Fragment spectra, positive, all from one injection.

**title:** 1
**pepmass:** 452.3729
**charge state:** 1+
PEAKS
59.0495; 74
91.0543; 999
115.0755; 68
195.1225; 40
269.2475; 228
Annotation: The ion is C27H50NO4+. Likely class: Benzene and substituted derivatives. (p = 0.93).
Annotated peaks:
- 59.0495 C3H7O+
- 91.0543 C7H7+
- 115.0755 C6H11O2+
- 269.2475 C17H33O2+

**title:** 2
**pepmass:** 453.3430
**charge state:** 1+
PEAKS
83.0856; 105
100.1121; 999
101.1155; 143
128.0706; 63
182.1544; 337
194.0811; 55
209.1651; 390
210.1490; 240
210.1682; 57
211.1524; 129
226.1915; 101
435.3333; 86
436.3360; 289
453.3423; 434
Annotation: The ion is C24H45N4O4+. Likely class: Lactams. (p = 1.00).
Annotated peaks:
- 83.0856 C6H11+
- 100.1121 C6H14N+
- 128.0706 C6H10NO2+
- 182.1544 C11H20NO+
- 194.0811 C10H12NO3+
- 209.1651 C12H21N2O+
- 210.1490 C12H20NO2+
- 226.1915 C12H24N3O+
- 435.3333 C24H43N4O3+
- 453.3423 precursor

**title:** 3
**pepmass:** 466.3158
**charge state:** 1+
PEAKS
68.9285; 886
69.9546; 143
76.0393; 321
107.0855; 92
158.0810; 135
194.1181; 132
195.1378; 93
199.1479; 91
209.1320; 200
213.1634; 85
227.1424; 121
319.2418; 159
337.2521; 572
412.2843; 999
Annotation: glycocholic acid, CC(CCC(=O)NCC(=O)O)C1CCC2C3C(O)CC4CC(O)CCC4(C)C3CC(O)C12C or a close isomer (C26H43NO6, [M+H]+). Likely class: Steroids and steroid derivatives. (p = 0.98).
Ranked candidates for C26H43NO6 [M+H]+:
- glycocholic acid, CC(CCC(=O)NCC(=O)O)C1CCC2C3C(O)CC4CC(O)CCC4(C)C3CC(O)C12C (0.48)
- CC(CCC(=O)NCC(=O)O)C1CCC2C3(O)CCC4CC(O)CCC4(C)C3CC(O)C12C (0.15)
- glycohyocholic acid, CC(CCC(=O)NCC(=O)O)C1CCC2C3C(O)C(O)C4CC(O)CCC4(C)C3CCC12C (0.04)
- CC(CCC(=O)NCC(=O)O)C1CCC2C3CC(O)C4CC(O)CCC4(C)C3CC(O)C12C (0.03)
- none of these (0.30)
Annotated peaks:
- 76.0393 C2H6NO2+
- 107.0855 C8H11+
- 158.0810 C7H12NO3+
- 194.1181 C11H16NO2+
- 195.1378 C12H19O2+
- 199.1479 C15H19+
- 209.1320 C16H17+
- 213.1634 C16H21+
- 227.1424 C16H19O+
- 319.2418 C24H31+
- 337.2521 C24H33O+
- 412.2843 C26H38NO3+
